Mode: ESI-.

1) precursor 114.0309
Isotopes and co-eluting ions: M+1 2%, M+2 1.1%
large (25-100%): 71.025 [C2H3N2O- (HNCO lost)] 114.031 [precursor] | small (0-25%): 59.025 72.009 [C2H2NO2- (CH2N2 lost)] 97.004
Call: Likely formula C3H5N3O2 ([M-H]-, ion C3H4N3O2-). Estimated probability 1.00. Retention time: 12.7 min.
Chance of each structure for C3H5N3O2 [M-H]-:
- 1,3,5-triazinane-2,4-dione, O=C1NCNC(=O)N1 0.11
- 1,2,4-triazinane-3,5-dione, O=C1CNNC(=O)N1 0.08
- NC1=NC(=O)NC1O (in silico) 0.06
- other 0.75

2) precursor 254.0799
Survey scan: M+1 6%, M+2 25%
large (25-100%): 88.040 [C3H6NO2- (C6H11ClO3 lost)] 146.082 [C6H12NO3- (*NC(=O)C(O)C(C)(C)CO)] 218.103 [C9H16NO5- (HCl lost)] | small (0-25%): 69.910 71.013 [C3H3O2- (C6H14ClNO3 lost)] 74.073 155.195 204.053 217.905 228.745
Call: C9H17NO5, seen as [M+Cl]-; assigned to pantothenic acid, CC(C)(CO)C(O)C(=O)NCCC(=O)O. Class: Organooxygen compounds. Estimated probability 0.96. Retention time: 12.7 min.
Chance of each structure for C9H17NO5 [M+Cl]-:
- pantothenic acid, CC(C)(CO)C(O)C(=O)NCCC(=O)O 0.96
- other 0.04

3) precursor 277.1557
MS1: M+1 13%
large (25-100%): 129.103 [C6H13N2O- (C9H8O2 lost)] 147.045 [C9H7O2- (C6H14N2O lost)] 277.156 [precursor] | small (0-25%): 91.055 [C7H7- (C8H14N2O3 lost)] 164.072 [C9H10NO2- (C6H11NO lost)] 233.166 [C14H21N2O- (CO2 lost)]
Call: Ion formula C15H21N2O3-; adduct and structure open. Class: Carboxylic acids and derivatives. Estimated probability 1.00. Retention time: 13.0 min.

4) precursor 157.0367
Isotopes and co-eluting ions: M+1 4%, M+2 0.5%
large (25-100%): 97.004 [C3HN2O2- (CH4N2O lost)] 114.031 [C3H4N3O2- (HNCO lost)] | small (0-25%): 59.024 71.025 [C2H3N2O- (C2H2N2O2 lost)] 140.010 [C4H2N3O3- (NH3 lost)] 157.037 [precursor]
Call: [M-H]- of Allantoin (C4H6N4O3); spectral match. N=C(O)NC1N=C(O)N=C1O Ambiguous: allantonin (NC(=O)Nc1[nH]c(=O)[nH]c1O) fits too. Compound class: Organoheterocyclic compounds / Azoles. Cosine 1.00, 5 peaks. Retention time: 12.8 min.

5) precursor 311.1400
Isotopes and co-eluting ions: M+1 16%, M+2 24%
large (25-100%): 71.025 [C2H3N2O-] 91.055 [C7H7-] 147.045 [C9H7O2- (C9H12N2O lost)] 163.088 [C9H11N2O- (C9H8O2 lost)] 164.072 [C9H10NO2- (C9H9NO lost)] 175.088 [C10H11N2O- (C8H8O2 lost)] 311.140 [precursor] | small (0-25%): 118.066 [C8H8N- (C10H11NO3 lost)] 146.061 [C9H8NO- (C9H11NO2 lost)] 250.124 [C17H16NO- (CH3NO2 lost)]
Call: [M-H]- of C18H20N2O3: Phe-Phe, NC(Cc1ccccc1)C(=O)NC(Cc1ccccc1)C(=O)O, or an isomer much like it. Class: Carboxylic acids and derivatives. Estimated probability 0.97. Retention time: 11.8 min.
Chance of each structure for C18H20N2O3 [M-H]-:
- Phe-Phe, NC(Cc1ccccc1)C(=O)NC(Cc1ccccc1)C(=O)O 0.97
- other 0.03

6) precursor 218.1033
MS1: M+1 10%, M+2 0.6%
large (25-100%): 88.040 [C3H6NO2- (C6H10O3 lost)] 146.082 [C6H12NO3- (*NC(=O)C(O)C(C)(C)CO)] | small (0-25%): 71.013 [C3H3O2- (C6H13NO3 lost)] 71.050 [C4H7O- (*C(C)(C)CO)] 99.045 [C5H7O2- (C4H9NO3 lost)] 218.103 [precursor]
Call: pantothenic acid, C9H17NO5, [M-H]-, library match (level 2). SMILES CC(C)(CO)C(O)C(=O)NCCC(=O)O. Belongs to Organooxygen compounds. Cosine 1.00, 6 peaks. May be an in-source fragment of scan 2. Retention time: 12.7 min.

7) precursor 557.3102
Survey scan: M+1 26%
large (25-100%): 78.959 [O3P-] 241.012 [C6H10O8P-] 377.247 [C19H38O5P- (C6H12O6 lost)] 557.311 [precursor] | small (0-25%): 96.970 [H2O4P-] 395.257 [C19H40O6P- (C6H10O5 lost)]
Call: Formula only (level 4): ion C25H50O11P-; adduct uncertain. Retention time: 13.0 min.

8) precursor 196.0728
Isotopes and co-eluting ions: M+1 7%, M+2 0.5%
large (25-100%): 93.046 [C5H5N2- (C3H5NO3 lost)] 110.072 [C5H8N3- (C3H2O3 lost)] 154.062 [C6H8N3O2- (C2H2O lost)] 196.073 [precursor] | small (0-25%): 59.013 [C2H3O2- (C6H7N3O lost)] 70.946 72.943 83.025 136.052 [C6H6N3O- (C2H4O2 lost)] 152.083 [C7H10N3O- (CO2 lost)] 160.842 178.062 [C8H8N3O2- (H2O lost)]
Call: Level 3: C8H11N3O3 | [M-H]- | N-Acetylhistidine or isomer | CC(=O)NC(Cc1cnc[nH]1)C(=O)O. Belongs to Organic acids and derivatives > Carboxylic acids and derivatives. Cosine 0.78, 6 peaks. Retention time: 12.9 min.

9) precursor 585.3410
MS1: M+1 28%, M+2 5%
large (25-100%): 78.959 [O3P-] 241.012 [C6H10O8P-] 405.278 [C21H42O5P- (C6H12O6 lost)] 585.342 [precursor] | small (0-25%): 96.970 [H2O4P-] 152.996 [C3H6O5P-] 259.022 269.249 [C17H33O2-] 315.050 423.288 [C21H44O6P- (C6H10O5 lost)]
Call: Ion formula C27H54O11P-; adduct and structure open. Class: Glycerophospholipids. Estimated probability 1.00. Retention time: 12.8 min.

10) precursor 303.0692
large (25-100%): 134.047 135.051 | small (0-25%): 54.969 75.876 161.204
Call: Not annotated. Retention time: 12.3 min.

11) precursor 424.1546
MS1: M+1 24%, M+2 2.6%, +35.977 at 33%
large (25-100%): 74.024 [C2H4NO2-] 104.035 [C3H6NO3-] 141.067 [C6H9N2O2-] 172.077 [C11H10NO-] 189.071 260.075 [C14H14NO2S- (C5H12N2O4 lost)] | small (0-25%): 58.029 [C2H4NO-] 86.025 [C3H4NO2-] 99.056 [C4H7N2O-] 116.051 [C8H6N-] 147.060 [C5H11N2OS-] 160.077 [C10H10NO-] 212.072 221.093 [C11H13N2O3-] 320.145 [C16H22N3O2S- (C3H4O4 lost)] 337.123 [C16H21N2O4S- (C3H5NO2 lost)] 362.155 [C18H24N3O3S- (CH2O3 lost)] 394.145 [C18H24N3O5S- (CH2O lost)]
Call: Likely formula C19H27N3O6S ([M-H]-, ion C19H26N3O6S-). Class: Polypeptides. Estimated probability 0.99. Retention time: 11.9 min.
Chance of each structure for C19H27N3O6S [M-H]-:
- CSCCC(NC(C)=O)C(=O)NC(Cc1ccccc1)C(=O)NC(CO)C(=O)O (in silico) 0.22
- other 0.78

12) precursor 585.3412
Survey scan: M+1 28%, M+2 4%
large (25-100%): 78.959 [O3P-] 241.012 [C6H10O8P-] 405.278 [C21H42O5P- (C6H12O6 lost)] 585.342 [precursor] | small (0-25%): 96.970 [H2O4P-] 152.996 [C3H6O5P-] 259.022 269.249 [C17H33O2-] 315.049 423.289 [C21H44O6P- (C6H10O5 lost)]
Call: Ion formula C27H54O11P-; adduct and structure open. Class: Glycerophospholipids. Estimated probability 1.00. Retention time: 11.8 min.

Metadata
Organism or sample type: Mus musculus
Acquired on: Thermo Exactive Plus Orbitrap
Run details: treatment: cystine starvation; time: 9 h; method: HILIC, negative mode; material: bone marrow-derived macrophages; genotype: wild type; chromatography: HILIC; XBridge BEH Amide (150 x 2.1mm, 2.5um)
Title: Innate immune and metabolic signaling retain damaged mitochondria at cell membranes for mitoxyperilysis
